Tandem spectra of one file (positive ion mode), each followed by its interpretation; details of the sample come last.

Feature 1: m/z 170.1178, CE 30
{"mzs": [55.0182, 55.0546, 57.0702, 67.0545, 69.0336, 69.0699, 79.0544, 81.0700, 83.0490, 83.0857, 86.0602, 93.0699, 97.1013, 100.0758, 100.1122, 107.0857, 109.1013, 111.0804, 117.0696, 124.1123, 125.0963, 135.0806, 142.1229, 152.0707, 152.1070, 153.0911, 170.1174], "intensities": [5, 29, 11, 24, 10, 5, 30, 11, 4, 65, 12, 17, 100, 6, 12, 87, 9, 4, 4, 43, 93, 43, 41, 7, 9, 24, 86], "ion": ["C3H3O+ (C6H13NO lost)", "C4H7+ (C5H9NO2 lost)", "C4H9+ (C5H7NO2 lost)", "C5H7+ (C4H9NO2 lost)", "C4H5O+ (C5H11NO lost)", "C5H9+ (C4H7NO2 lost)", "C6H7+ (C3H9NO2 lost)", "C6H9+ (C3H7NO2 lost)", "C5H7O+ (C4H9NO lost)", "C6H11+ (C3H5NO2 lost)", "C4H8NO+ (C5H8O lost)", "C7H9+ (C2H7NO2 lost)", "C7H13+ (C2H3NO2 lost)", "C5H10NO+ (C4H6O lost)", "C6H14N+ (C3H2O2 lost)", "C8H11+ (CH5NO2 lost)", "C8H13+ (CH3NO2 lost)", "C7H11O+ (C2H5NO lost)", "C9H9+ (2 H2O + NH3 lost)", "C8H14N+ (CH2O2 lost)", "C8H13O+ (CH3NO lost)", "C9H11O+ (H2O + NH3 lost)", "C8H16NO+ (CO lost)", "", "C9H14NO+ (H2O lost)", "C9H13O2+ (NH3 lost)", "precursor"]}
Interpretation: Composition C9H16NO2+; not identified further. Observed at 4.6 min.

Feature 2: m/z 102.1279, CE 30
{"mzs": [56.0499, 58.0655, 72.0808, 74.0966, 102.1279], "intensities": [2, 7, 4, 18, 100], "ion": ["", "C3H8N+ (C3H8 lost)", "C4H10N+ (C2H6 lost)", "C4H12N+ (C2H4 lost)", "precursor"]}
Interpretation: Likely formula C6H15N ([M+H]+, ion C6H16N+). Class: Organonitrogen compounds. Observed at 4.7 min.
Ranked candidates for C6H15N [M+H]+: Triethylamine, CCN(CC)CC, p=0.45; none of these, p=0.55

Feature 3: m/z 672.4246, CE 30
{"mzs": [86.0966, 125.0000, 184.0736, 672.4246], "intensities": [6, 3, 100, 10], "ion": ["C5H12N+", "", "C5H15NO4P+", "precursor"]}
Interpretation: Composition C35H63NO9P+; not identified further. Class: Glycerophospholipids. Observed at 4.7 min.

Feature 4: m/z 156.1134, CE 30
{"mzs": [83.0856, 84.0810, 110.0715, 111.0918, 112.0760, 128.1077, 139.0756, 156.1138], "intensities": [7, 14, 3, 100, 6, 3, 3, 16], "ion": ["C6H11+ (CH3N3O lost)", "C5H10N+ (C2H4N2O lost)", "", "C6H11N2+ (CH3NO lost)", "C6H10NO+ (CH4N2 lost)", "", "", "precursor"]}
Interpretation: Likely formula C7H13N3O ([M+H]+, ion C7H14N3O+). Observed at 4.7 min.

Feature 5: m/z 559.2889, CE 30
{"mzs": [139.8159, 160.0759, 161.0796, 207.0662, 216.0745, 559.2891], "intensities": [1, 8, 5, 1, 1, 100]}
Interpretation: No confident match or formula. Observed at 4.7 min.

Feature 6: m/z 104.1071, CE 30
{"mzs": [58.0655, 60.0811, 62.9293, 104.1071], "intensities": [3, 25, 3, 100], "ion": ["C3H8N+ dimethyliminium", "C3H10N+ protonated trimethylamine", "", "precursor"]}
Interpretation: [M]+ of C5H14NO: Choline, C[N+](C)(C)CCO. Class: Organonitrogen compounds. Observed at 4.7 min.
Ranked candidates for C5H14NO [M]+: Choline, C[N+](C)(C)CCO, p=0.93; none of these, p=0.07

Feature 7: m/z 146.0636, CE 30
{"mzs": [55.0546, 56.0500, 61.0109, 65.0058, 70.0651, 75.0265, 81.0335, 82.0653, 87.0266, 98.0600, 100.0565, 101.0423, 112.9494, 129.0368, 146.0625], "intensities": [45, 6, 49, 21, 7, 9, 10, 50, 41, 31, 5, 41, 5, 9, 100], "ion": ["C4H7+ (C2H5NOS lost)", "C3H6N+ (C3H6OS lost)", "C2H5S+ (C4H7NO lost)", "CH5OS+ (C5H7N lost)", "C4H8N+ (C2H4OS lost)", "C3H7S+ (C3H5NO lost)", "C5H5O+ (CH7NS lost)", "C5H8N+ (CH4OS lost)", "C4H7S+ (C2H5NO lost)", "C5H8NO+ (CH4S lost)", "", "C5H9S+ (CH3NO lost)", "", "C6H9OS+ (NH3 lost)", "precursor"]}
Interpretation: Composition C6H12NOS+; not identified further. Class: Sulfoxides. Observed at 4.7 min.

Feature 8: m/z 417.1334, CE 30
{"mzs": [117.0851, 162.0554, 176.0709, 204.0660, 216.1706, 222.0766, 238.0537, 382.0966], "intensities": [3, 3, 100, 48, 3, 4, 29, 3], "ion": ["", "", "C10H10NO2+", "C11H10NO3+", "", "", "C11H12NO3S+ (C6H13NO5 lost)", ""]}
Interpretation: Ion formula probably C17H25N2O8S+. Observed at 4.7 min.

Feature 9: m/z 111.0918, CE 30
{"mzs": [68.0496, 69.0449, 70.0653, 82.0526, 83.0605, 84.0808, 87.0440, 96.0685, 111.0918], "intensities": [2, 1, 8, 5, 8, 1, 1, 3, 100], "ion": ["C4H6N+ (C2H5N lost)", "C3H5N2+ (C3H6 lost)", "C4H8N+ (C2H3N lost)", "", "C4H7N2+ (C2H4 lost)", "C5H10N+ (HCN lost)", "", "", "precursor"]}
Interpretation: Composition C6H11N2+; not identified further. Observed at 4.7 min.

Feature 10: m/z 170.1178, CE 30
{"mzs": [55.0182, 55.0546, 57.0702, 58.0653, 67.0545, 69.0337, 69.0699, 79.0543, 81.0701, 83.0857, 86.0602, 93.0698, 97.1014, 100.0754, 100.1120, 107.0857, 109.1015, 111.0803, 117.0700, 124.1123, 125.0963, 135.0806, 142.1229, 146.9620, 152.0712, 152.1071, 153.0912, 170.1176], "intensities": [6, 31, 11, 3, 20, 8, 5, 25, 11, 58, 13, 16, 100, 5, 10, 81, 11, 3, 3, 41, 93, 42, 43, 5, 11, 9, 24, 87], "ion": ["C3H3O+ (C6H13NO lost)", "C4H7+ (C5H9NO2 lost)", "C4H9+ (C5H7NO2 lost)", "", "C5H7+ (C4H9NO2 lost)", "C4H5O+ (C5H11NO lost)", "C5H9+ (C4H7NO2 lost)", "C6H7+ (C3H9NO2 lost)", "C6H9+ (C3H7NO2 lost)", "C6H11+ (C3H5NO2 lost)", "C4H8NO+ (C5H8O lost)", "C7H9+ (C2H7NO2 lost)", "C7H13+ (C2H3NO2 lost)", "C5H10NO+ (C4H6O lost)", "C6H14N+ (C3H2O2 lost)", "C8H11+ (CH5NO2 lost)", "C8H13+ (CH3NO2 lost)", "", "", "C8H14N+ (CH2O2 lost)", "C8H13O+ (CH3NO lost)", "C9H11O+ (H2O + NH3 lost)", "C8H16NO+ (CO lost)", "", "", "C9H14NO+ (H2O lost)", "C9H13O2+ (NH3 lost)", "precursor"]}
Interpretation: Composition C9H16NO2+; not identified further. Observed at 4.7 min.

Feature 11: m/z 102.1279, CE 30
{"mzs": [56.0499, 58.0655, 72.0810, 74.0966, 102.1279], "intensities": [1, 7, 3, 18, 100], "ion": ["", "C3H8N+ (C3H8 lost)", "C4H10N+ (C2H6 lost)", "C4H12N+ (C2H4 lost)", "precursor"]}
Interpretation: Likely formula C6H15N ([M+H]+, ion C6H16N+). Class: Organonitrogen compounds. Observed at 4.7 min.
Ranked candidates for C6H15N [M+H]+: Triethylamine, CCN(CC)CC, p=0.45; none of these, p=0.55

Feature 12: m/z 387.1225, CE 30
{"mzs": [85.0286, 145.0500, 146.0602, 174.0552, 208.0430, 352.0862], "intensities": [5, 2, 100, 56, 52, 4], "ion": ["C4H5O2+", "", "C9H8NO+", "C10H8NO2+", "C10H10NO2S+ (C6H13NO5 lost)", ""]}
Interpretation: Likely formula C16H19NO7S ([M+NH4]+, ion C16H23N2O7S+). Observed at 4.7 min.

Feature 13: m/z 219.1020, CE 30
{"mzs": [53.0389, 77.0388, 95.0493, 105.0448, 129.0698, 131.0857, 141.0007, 141.0695, 157.0652, 159.0807, 169.0650, 170.0726, 174.0675, 175.0754, 186.0677, 189.0913, 191.1059, 201.0914, 219.1018], "intensities": [4, 1, 16, 6, 4, 8, 21, 5, 8, 14, 5, 1, 13, 4, 4, 54, 5, 22, 100], "ion": ["C4H5+ (C9H10O3 lost)", "", "C6H7O+ (C7H8O2 lost)", "", "C10H9+ (C3H6O3 lost)", "C10H11+ (C3H4O3 lost)", "", "C11H9+ (C2H6O3 lost)", "C11H9O+ (C2H6O2 lost)", "C11H11O+ (C2H4O2 lost)", "C12H9O+ (CH6O2 lost)", "", "C11H10O2+•", "C11H11O2+ (C2H4O lost)", "", "C12H13O2+ (CH2O lost)", "", "C13H13O2+ (H2O lost)", "precursor"]}
Interpretation: Composition C13H15O3+; not identified further. Observed at 4.7 min.
Ranked candidates for C13H16O4 [M+H-H2O]+: COc1cc(C2OCC3COCC32)ccc1O, p=0.19; COc1cc(C23COCC2COC3)ccc1O, p=0.06; none of these, p=0.75

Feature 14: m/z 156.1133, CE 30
{"mzs": [69.0700, 83.0856, 84.0809, 110.0714, 111.0918, 112.0758, 128.1072, 139.0757, 156.1135], "intensities": [2, 5, 15, 3, 100, 5, 2, 3, 18], "ion": ["", "C6H11+ (CH3N3O lost)", "C5H10N+ (C2H4N2O lost)", "", "C6H11N2+ (CH3NO lost)", "C6H10NO+ (CH4N2 lost)", "", "", "precursor"]}
Interpretation: Likely formula C7H13N3O ([M+H]+, ion C7H14N3O+). Class: Carboxylic acids and derivatives. Observed at 4.7 min.

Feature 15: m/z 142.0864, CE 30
{"mzs": [68.0497, 70.0652, 96.0526, 96.0809, 114.0915, 142.0865], "intensities": [15, 4, 1, 56, 1, 100], "ion": ["C4H6N+ (C3H6O2 lost)", "C4H8N+ (C3H4O2 lost)", "", "C6H10N+ (CH2O2 lost)", "", "precursor"]}
Interpretation: Composition C7H12NO2+; not identified further. Class: Carboxylic acids and derivatives. Observed at 4.7 min.

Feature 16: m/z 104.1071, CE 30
{"mzs": [58.0655, 59.0732, 60.0811, 62.9293, 104.1071], "intensities": [2, 1, 27, 1, 100], "ion": ["C3H8N+ dimethyliminium", "", "C3H10N+ protonated trimethylamine", "", "precursor"]}
Interpretation: [M]+ of C5H14NO: Choline, C[N+](C)(C)CCO. Class: Organonitrogen compounds. Observed at 4.7 min.
Ranked candidates for C5H14NO [M]+: Choline, C[N+](C)(C)CCO, p=0.93; none of these, p=0.07

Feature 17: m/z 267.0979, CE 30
{"mzs": [150.0552, 267.0977], "intensities": [100, 10], "ion": ["C8H8NO2+ (C4H7NO3 lost)", "precursor"]}
Interpretation: Likely formula C12H14N2O5 ([M+H]+, ion C12H15N2O5+). Observed at 4.7 min.
Ranked candidates for C12H14N2O5 [M+H]+: O=C(O)CCC(=O)NC(Cc1ccncc1)C(=O)O (in silico), p=0.16; none of these, p=0.84

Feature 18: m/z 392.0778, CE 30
{"mzs": [185.0423, 230.0250, 392.0779], "intensities": [3, 64, 100], "ion": ["", "C10H9NNaO2S+ (C6H10O5 lost)", "precursor"]}
Interpretation: Likely formula C16H19NO7S ([M+Na]+, ion C16H19NNaO7S+). This ion alone may not settle the call. Observed at 4.7 min.

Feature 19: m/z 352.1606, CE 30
{"mzs": [67.0545, 85.0286, 95.0492, 123.0442, 141.0549, 146.0603, 155.0704, 162.0375, 173.0815, 174.0550], "intensities": [10, 4, 34, 22, 3, 10, 100, 4, 3, 2], "ion": ["C5H7+", "", "C6H7O+", "C7H7O2+", "", "", "C8H11O3+ (C6H15NO6 lost)", "", "", ""]}
Interpretation: Composition C14H26NO9+; not identified further. Observed at 4.7 min.

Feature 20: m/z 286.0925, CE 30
{"mzs": [124.0395, 124.0749, 268.2640, 286.0925], "intensities": [100, 2, 5, 29], "ion": ["C6H6NO2+ (C6H10O5 lost)", "", "", "precursor"]}
Interpretation: Likely formula C12H15NO7 ([M+H]+, ion C12H16NO7+). Class: Pyridines and derivatives. Observed at 4.8 min.
Ranked candidates for C12H15NO7 [M+H]+: O=CC(O)C(O)C(O)C(O)COC(=O)c1ccncc1, p=0.26; Buchananine, O=C(OCC1OC(O)C(O)C(O)C1O)c1cccnc1, p=0.06; none of these, p=0.68

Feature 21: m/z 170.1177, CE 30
{"mzs": [55.0183, 55.0546, 57.0702, 67.0544, 69.0337, 69.0701, 79.0543, 81.0699, 83.0856, 84.0810, 86.0601, 93.0701, 97.1013, 100.0758, 100.1122, 107.0856, 109.1013, 111.0807, 117.0695, 124.1122, 125.0963, 135.0805, 142.1228, 152.0706, 152.1068, 153.0911, 170.1179], "intensities": [7, 30, 10, 23, 9, 11, 27, 9, 61, 4, 15, 17, 100, 7, 10, 80, 12, 5, 2, 40, 92, 44, 43, 11, 8, 25, 84], "ion": ["C3H3O+ (C6H13NO lost)", "C4H7+ (C5H9NO2 lost)", "C4H9+ (C5H7NO2 lost)", "C5H7+ (C4H9NO2 lost)", "C4H5O+ (C5H11NO lost)", "C5H9+ (C4H7NO2 lost)", "C6H7+ (C3H9NO2 lost)", "C6H9+ (C3H7NO2 lost)", "C6H11+ (C3H5NO2 lost)", "", "C4H8NO+ (C5H8O lost)", "C7H9+ (C2H7NO2 lost)", "C7H13+ (C2H3NO2 lost)", "C5H10NO+ (C4H6O lost)", "C6H14N+ (C3H2O2 lost)", "C8H11+ (CH5NO2 lost)", "C8H13+ (CH3NO2 lost)", "C7H11O+ (C2H5NO lost)", "", "C8H14N+ (CH2O2 lost)", "C8H13O+ (CH3NO lost)", "C9H11O+ (H2O + NH3 lost)", "C8H16NO+ (CO lost)", "", "C9H14NO+ (H2O lost)", "C9H13O2+ (NH3 lost)", "precursor"]}
Interpretation: Composition C9H16NO2+; not identified further. Observed at 4.8 min.

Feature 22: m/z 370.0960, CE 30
{"mzs": [85.0285, 146.0602, 174.0552, 208.0430], "intensities": [4, 100, 37, 22], "ion": ["C4H5O2+", "C9H8NO+", "C10H8NO2+ (C6H12O5S lost)", "C10H10NO2S+ (C6H10O5 lost)"]}
Interpretation: Likely formula C16H19NO7S ([M+H]+, ion C16H20NO7S+). Observed at 4.8 min.

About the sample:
Organism or sample type: Arabidopsis thaliana
MS platform: Thermo Q Exactive HF hybrid Orbitrap
This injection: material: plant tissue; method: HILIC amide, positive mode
Data set: Arabidopsis Nit1 knockout metabolomics
